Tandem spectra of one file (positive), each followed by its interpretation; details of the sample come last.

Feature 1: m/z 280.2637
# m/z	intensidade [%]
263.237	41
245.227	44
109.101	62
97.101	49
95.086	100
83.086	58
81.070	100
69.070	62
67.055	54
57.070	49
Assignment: Ion formula C18H34NO+; adduct and structure open. Likely class: Fatty Acyls.
Annotated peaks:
- 263.237 C18H31O+ (NH3 lost)
- 245.227 C18H29+ (H2O + NH3 lost)
- 109.101 C8H13+ (C10H21NO lost)
- 97.101 C7H13+ (C11H21NO lost)
- 95.086 C7H11+ (C11H23NO lost)
- 83.086 C6H11+ (C12H23NO lost)
- 81.070 C6H9+ (C12H25NO lost)
- 69.070 C5H9+
- 67.055 C5H7+
- 57.070 C4H9+

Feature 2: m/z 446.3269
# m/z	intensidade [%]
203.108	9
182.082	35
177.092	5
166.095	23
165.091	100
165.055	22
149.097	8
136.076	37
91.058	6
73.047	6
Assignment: Ion formula C27H44NO4+; adduct and structure open.
Annotated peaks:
- 203.108 C13H15O2+
- 182.082 C9H12NO3+
- 177.092 C11H13O2+
- 165.091 C10H13O2+
- 165.055 C9H9O3+
- 149.097 C10H13O+
- 136.076 C8H10NO+

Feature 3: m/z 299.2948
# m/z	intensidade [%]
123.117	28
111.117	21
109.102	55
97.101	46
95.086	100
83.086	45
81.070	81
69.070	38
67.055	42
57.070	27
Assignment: Ion C19H39O2+, likely [M+H]+ of C19H38O2; structure open.
Annotated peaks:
- 123.117 C9H15+ (C10H24O2 lost)
- 111.117 C8H15+ (C11H24O2 lost)
- 109.102 C8H13+ (C11H26O2 lost)
- 97.101 C7H13+
- 95.086 C7H11+
- 83.086 C6H11+
- 81.070 C6H9+
- 69.070 C5H9+
- 67.055 C5H7+
- 57.070 C4H9+
Structure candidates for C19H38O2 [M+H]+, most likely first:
- nonadec-10-ene-1,2-diol, CCCCCCCCC=CCCCCCCCC(O)CO, p=0.07
- 10-hydroxynonadecan-2-one, CCCCCCCCCC(O)CCCCCCCC(C)=O, p=0.05
- not listed, p=0.88

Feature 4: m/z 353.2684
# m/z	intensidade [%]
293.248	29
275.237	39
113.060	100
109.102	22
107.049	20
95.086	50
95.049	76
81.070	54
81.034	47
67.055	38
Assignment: Ion formula C21H37O4+; adduct and structure open. Likely class: Fatty Acyls.
Annotated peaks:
- 293.248 C19H33O2+ (C2H4O2 lost)
- 275.237 C19H31O+ (C2H6O3 lost)
- 113.060 C6H9O2+
- 109.102 C8H13+
- 107.049 C7H7O+
- 95.086 C7H11+
- 95.049 C6H7O+
- 81.070 C6H9+
- 81.034 C5H5O+
- 67.055 C5H7+
Structure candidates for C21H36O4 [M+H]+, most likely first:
- Persenone C, CCC=CCCCCCCCCCC=CC(=O)CC(O)COC(C)=O, p=0.11
- not listed, p=0.89

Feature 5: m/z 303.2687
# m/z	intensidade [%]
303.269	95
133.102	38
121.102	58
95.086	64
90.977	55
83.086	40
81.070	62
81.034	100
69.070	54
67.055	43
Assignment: Ion formula C21H35O+; adduct and structure open.
Annotated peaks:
- 303.269 precursor
- 133.102 C10H13+ (C11H22O lost)
- 121.102 C9H13+ (C12H22O lost)
- 95.086 C7H11+
- 83.086 C6H11+
- 81.070 C6H9+
- 81.034 C5H5O+
- 69.070 C5H9+
- 67.055 C5H7+

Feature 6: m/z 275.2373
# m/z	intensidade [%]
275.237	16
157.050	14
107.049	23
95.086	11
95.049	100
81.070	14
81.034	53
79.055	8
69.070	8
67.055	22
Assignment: Ion formula C19H31O+; adduct and structure open.
Annotated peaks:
- 275.237 precursor
- 107.049 C7H7O+ (C12H24 lost)
- 95.086 C7H11+ (C12H20O lost)
- 95.049 C6H7O+ (C13H24 lost)
- 81.070 C6H9+ (C13H22O lost)
- 81.034 C5H5O+ (C14H26 lost)
- 79.055 C6H7+ (C13H24O lost)
- 69.070 C5H9+
- 67.055 C5H7+

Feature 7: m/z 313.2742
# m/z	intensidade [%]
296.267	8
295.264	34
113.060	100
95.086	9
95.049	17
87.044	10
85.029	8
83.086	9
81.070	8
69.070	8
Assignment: Ion formula C19H37O3+; adduct and structure open.
Annotated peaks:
- 295.264 C19H35O2+ (H2O lost)
- 113.060 C6H9O2+
- 95.086 C7H11+
- 95.049 C6H7O+
- 87.044 C4H7O2+
- 85.029 C4H5O2+
- 83.086 C6H11+
- 81.070 C6H9+
- 69.070 C5H9+

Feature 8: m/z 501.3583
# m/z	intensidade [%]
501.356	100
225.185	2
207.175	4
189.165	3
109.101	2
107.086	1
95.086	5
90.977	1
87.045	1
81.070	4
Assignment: Best ion formula, uncertain: C31H49O5+.
Annotated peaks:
- 501.356 precursor
- 225.185 C14H25O2+
- 207.175 C14H23O+
- 189.165 C14H21+
- 109.101 C8H13+
- 107.086 C8H11+
- 95.086 C7H11+
- 87.045 C4H7O2+
- 81.070 C6H9+

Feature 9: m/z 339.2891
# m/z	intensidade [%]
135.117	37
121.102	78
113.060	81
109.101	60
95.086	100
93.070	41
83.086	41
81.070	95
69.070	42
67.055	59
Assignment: Ion formula C21H39O3+; adduct and structure open.
Annotated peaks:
- 135.117 C10H15+
- 121.102 C9H13+
- 113.060 C6H9O2+
- 109.101 C8H13+
- 95.086 C7H11+
- 93.070 C7H9+
- 83.086 C6H11+
- 81.070 C6H9+
- 69.070 C5H9+
- 67.055 C5H7+

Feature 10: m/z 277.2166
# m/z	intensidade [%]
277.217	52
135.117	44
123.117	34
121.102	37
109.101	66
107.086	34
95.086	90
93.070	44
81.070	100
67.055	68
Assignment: Ion formula C18H29O2+; adduct and structure open. Likely class: Fatty Acyls. Possibly formed in the source.
Annotated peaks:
- 277.217 precursor
- 135.117 C10H15+ (C8H14O2 lost)
- 123.117 C9H15+ (C9H14O2 lost)
- 121.102 C9H13+ (C9H16O2 lost)
- 109.101 C8H13+ (C10H16O2 lost)
- 107.086 C8H11+ (C10H18O2 lost)
- 95.086 C7H11+ (C11H18O2 lost)
- 93.070 C7H9+ (C11H20O2 lost)
- 81.070 C6H9+ (C12H20O2 lost)
- 67.055 C5H7+

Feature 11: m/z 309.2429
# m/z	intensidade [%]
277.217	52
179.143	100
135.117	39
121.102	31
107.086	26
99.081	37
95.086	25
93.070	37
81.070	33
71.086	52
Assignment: Ion formula C19H33O3+; adduct and structure open. Likely class: Fatty Acyls.
Annotated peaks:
- 277.217 C18H29O2+ (CH4O lost)
- 179.143 C12H19O+ (C7H14O2 lost)
- 135.117 C10H15+ (C9H18O3 lost)
- 121.102 C9H13+ (C10H20O3 lost)
- 107.086 C8H11+
- 99.081 C6H11O+
- 95.086 C7H11+
- 93.070 C7H9+
- 81.070 C6H9+
- 71.086 C5H11+

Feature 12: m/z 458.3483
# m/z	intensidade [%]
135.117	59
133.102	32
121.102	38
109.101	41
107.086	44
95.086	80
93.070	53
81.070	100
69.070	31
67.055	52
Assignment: Ion C25H48NO6+, likely [M+NH4]+ of C25H44O6; structure open.
Annotated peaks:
- 135.117 C10H15+
- 133.102 C10H13+
- 121.102 C9H13+
- 109.101 C8H13+
- 107.086 C8H11+
- 95.086 C7H11+
- 93.070 C7H9+
- 81.070 C6H9+
- 69.070 C5H9+
- 67.055 C5H7+

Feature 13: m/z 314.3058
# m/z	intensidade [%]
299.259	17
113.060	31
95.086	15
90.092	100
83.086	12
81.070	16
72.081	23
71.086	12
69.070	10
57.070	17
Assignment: Ion C19H40NO2+, likely [M+H]+ of C19H39NO2; structure open.
Annotated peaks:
- 113.060 C6H9O2+
- 95.086 C7H11+
- 90.092 C4H12NO+
- 83.086 C6H11+
- 81.070 C6H9+
- 72.081 C4H10N+
- 71.086 C5H11+
- 69.070 C5H9+
- 57.070 C4H9+

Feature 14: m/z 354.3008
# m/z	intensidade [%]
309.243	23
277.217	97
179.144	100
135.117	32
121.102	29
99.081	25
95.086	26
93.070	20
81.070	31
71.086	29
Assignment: Ion formula C21H40NO3+; adduct and structure open.
Annotated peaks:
- 309.243 C19H33O3+ (C2H7N lost)
- 277.217 C18H29O2+ (C3H11NO lost)
- 179.144 C12H19O+ (C9H21NO2 lost)
- 135.117 C10H15+
- 121.102 C9H13+
- 99.081 C6H11O+
- 95.086 C7H11+
- 93.070 C7H9+
- 81.070 C6H9+
- 71.086 C5H11+

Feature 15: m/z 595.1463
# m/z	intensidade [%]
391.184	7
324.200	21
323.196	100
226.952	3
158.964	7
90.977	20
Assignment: Not annotated.

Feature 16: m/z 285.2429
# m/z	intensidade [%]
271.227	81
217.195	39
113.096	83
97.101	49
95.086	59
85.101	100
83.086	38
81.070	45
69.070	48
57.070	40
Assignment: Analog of FA 18:2;O; mass difference -12.0000, -C. Ion C17H33O3+, neutral C17H32O3. The scaffold is a hypothesis.
Annotated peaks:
- 113.096 C7H13O+ (C10H20O2 lost)
- 97.101 C7H13+ (C10H20O3 lost)
- 95.086 C7H11+ (C10H22O3 lost)
- 85.101 C6H13+
- 83.086 C6H11+
- 81.070 C6H9+
- 69.070 C5H9+
- 57.070 C4H9+

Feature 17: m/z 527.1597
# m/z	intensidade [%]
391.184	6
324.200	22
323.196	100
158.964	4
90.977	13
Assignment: Unknown.

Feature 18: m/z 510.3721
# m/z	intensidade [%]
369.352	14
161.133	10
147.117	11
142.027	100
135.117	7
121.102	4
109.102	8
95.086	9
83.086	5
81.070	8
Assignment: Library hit: C1=C2CC(OP(=O)(O)OCCN)CCC2(C)C2CCC3(C)C(C(C)CCCC(C)C)CCC3C2C1; C29H52NO4P; [M+H]+.
Annotated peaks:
- 369.352 C27H45+ (C2H8NO4P lost)
- 161.133 C12H17+
- 147.117 C11H15+
- 142.027 C2H9NO4P+
- 135.117 C10H15+
- 121.102 C9H13+
- 109.102 C8H13+
- 95.086 C7H11+
- 83.086 C6H11+
- 81.070 C6H9+

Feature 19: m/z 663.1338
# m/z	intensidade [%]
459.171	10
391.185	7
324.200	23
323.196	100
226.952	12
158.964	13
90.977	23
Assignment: No confident match or formula.

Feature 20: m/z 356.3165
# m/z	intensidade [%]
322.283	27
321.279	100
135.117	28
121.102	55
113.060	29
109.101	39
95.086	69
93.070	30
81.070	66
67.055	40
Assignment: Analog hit: MG 18:2 | [M+NH4]+ | delta -15.9949 | -O. That gives C21H38O3 ([M+NH4]+). Treat the relationship as a lead only.
Annotated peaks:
- 321.279 C21H37O2+ (H2O + NH3 lost)
- 135.117 C10H15+
- 121.102 C9H13+
- 109.101 C8H13+
- 95.086 C7H11+
- 93.070 C7H9+
- 81.070 C6H9+
- 67.055 C5H7+

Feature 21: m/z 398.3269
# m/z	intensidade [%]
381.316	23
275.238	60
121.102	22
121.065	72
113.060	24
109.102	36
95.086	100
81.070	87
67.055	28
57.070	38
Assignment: Ion formula C23H44NO4+; adduct and structure open.
Annotated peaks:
- 121.102 C9H13+
- 121.065 C8H9O+
- 113.060 C6H9O2+
- 109.102 C8H13+
- 95.086 C7H11+
- 81.070 C6H9+
- 67.055 C5H7+
- 57.070 C4H9+

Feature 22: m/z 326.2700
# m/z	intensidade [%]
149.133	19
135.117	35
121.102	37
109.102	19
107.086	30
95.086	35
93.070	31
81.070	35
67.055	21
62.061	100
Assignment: Ion formula C19H36NO3+; adduct and structure open.
Annotated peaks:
- 149.133 C11H17+ (C8H19NO3 lost)
- 135.117 C10H15+ (C9H21NO3 lost)
- 121.102 C9H13+
- 109.102 C8H13+
- 107.086 C8H11+
- 95.086 C7H11+
- 93.070 C7H9+
- 81.070 C6H9+
- 67.055 C5H7+
- 62.061 C2H8NO+

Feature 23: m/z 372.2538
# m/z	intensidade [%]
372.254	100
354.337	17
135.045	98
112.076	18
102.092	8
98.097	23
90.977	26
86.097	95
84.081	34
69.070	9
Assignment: Ion C23H34NO3+, likely [M+H]+ of C23H33NO3; structure open. Likely class: Benzodioxoles.
Annotated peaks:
- 372.254 precursor
- 135.045 C8H7O2+
- 112.076 C6H10NO+
- 102.092 C5H12NO+
- 98.097 C6H12N+
- 86.097 C5H12N+
- 84.081 C5H10N+
- 69.070 C5H9+
Structure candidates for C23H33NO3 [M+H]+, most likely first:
- 11-(1,3-benzodioxol-5-yl)-1-piperidin-1-ylundec-10-en-1-one, O=C(CCCCCCCCC=Cc1ccc2c(c1)OCO2)N1CCCCC1 (in silico), p=0.18
- not listed, p=0.82

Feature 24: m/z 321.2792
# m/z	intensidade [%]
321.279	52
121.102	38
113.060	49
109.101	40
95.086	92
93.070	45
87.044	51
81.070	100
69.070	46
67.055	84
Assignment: Ion formula C21H37O2+; adduct and structure open. Possibly an in-source product of scan 20.
Annotated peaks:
- 321.279 precursor
- 121.102 C9H13+
- 113.060 C6H9O2+
- 109.101 C8H13+
- 95.086 C7H11+
- 93.070 C7H9+
- 87.044 C4H7O2+
- 81.070 C6H9+
- 69.070 C5H9+
- 67.055 C5H7+

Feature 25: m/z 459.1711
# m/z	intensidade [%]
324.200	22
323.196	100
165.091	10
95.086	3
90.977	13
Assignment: No annotation.

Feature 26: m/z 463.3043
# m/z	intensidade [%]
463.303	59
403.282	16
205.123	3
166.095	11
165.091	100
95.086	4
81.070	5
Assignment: Ion C25H44NaO6+, likely [M+Na]+ of C25H44O6; structure open. This ion alone may not settle the call.
Annotated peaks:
- 463.303 precursor
- 403.282 C23H40NaO4+ (C2H4O2 lost)
- 165.091 C10H13O2+
- 95.086 C7H11+
- 81.070 C6H9+

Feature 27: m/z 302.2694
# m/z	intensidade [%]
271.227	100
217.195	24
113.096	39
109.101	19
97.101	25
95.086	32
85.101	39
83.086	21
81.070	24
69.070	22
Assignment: Ion formula C17H36NO3+; adduct and structure open.
Annotated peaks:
- 271.227 C16H31O3+ (CH5N lost)
- 217.195 C16H25+ (CH11NO3 lost)
- 113.096 C7H13O+ (C10H23NO2 lost)
- 109.101 C8H13+ (C9H23NO3 lost)
- 97.101 C7H13+
- 95.086 C7H11+
- 85.101 C6H13+
- 83.086 C6H11+
- 81.070 C6H9+
- 69.070 C5H9+

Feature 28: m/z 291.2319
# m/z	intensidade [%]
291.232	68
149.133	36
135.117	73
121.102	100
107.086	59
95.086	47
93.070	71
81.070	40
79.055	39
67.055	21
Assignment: Ion formula C19H31O2+; adduct and structure open. Likely class: Fatty Acyls.
Annotated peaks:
- 291.232 precursor
- 149.133 C11H17+ (C8H14O2 lost)
- 135.117 C10H15+ (C9H16O2 lost)
- 121.102 C9H13+ (C10H18O2 lost)
- 107.086 C8H11+ (C11H20O2 lost)
- 95.086 C7H11+ (C12H20O2 lost)
- 93.070 C7H9+ (C12H22O2 lost)
- 81.070 C6H9+
- 79.055 C6H7+
- 67.055 C5H7+

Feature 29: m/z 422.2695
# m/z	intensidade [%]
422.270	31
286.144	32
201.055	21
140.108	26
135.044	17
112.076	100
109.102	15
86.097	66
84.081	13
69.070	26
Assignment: Best ion formula, uncertain: C27H36NO3+.
Annotated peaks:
- 422.270 precursor
- 286.144 C17H20NO3+ (C10H16 lost)
- 201.055 C12H9O3+
- 140.108 C8H14NO+
- 135.044 C8H7O2+
- 112.076 C6H10NO+
- 109.102 C8H13+
- 86.097 C5H12N+
- 84.081 C5H10N+
- 69.070 C5H9+

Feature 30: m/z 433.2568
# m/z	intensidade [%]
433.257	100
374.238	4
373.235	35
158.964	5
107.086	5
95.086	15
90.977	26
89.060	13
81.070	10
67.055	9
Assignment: Ion C23H38NaO6+, likely [M+Na]+ of C23H38O6; structure open.
Annotated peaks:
- 433.257 precursor
- 373.235 C21H34NaO4+ (C2H4O2 lost)
- 107.086 C8H11+
- 95.086 C7H11+
- 81.070 C6H9+
- 67.055 C5H7+
